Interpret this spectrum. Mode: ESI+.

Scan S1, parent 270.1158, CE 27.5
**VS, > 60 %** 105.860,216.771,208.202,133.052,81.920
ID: Unassigned. RT = 16.0 min

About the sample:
Instrument: Thermo Q Exactive Orbitrap
Sample metadata: method: positive mode; run type: pooled QC; treatment: Control Diet; sample source: Heart; genotype: WT
Title: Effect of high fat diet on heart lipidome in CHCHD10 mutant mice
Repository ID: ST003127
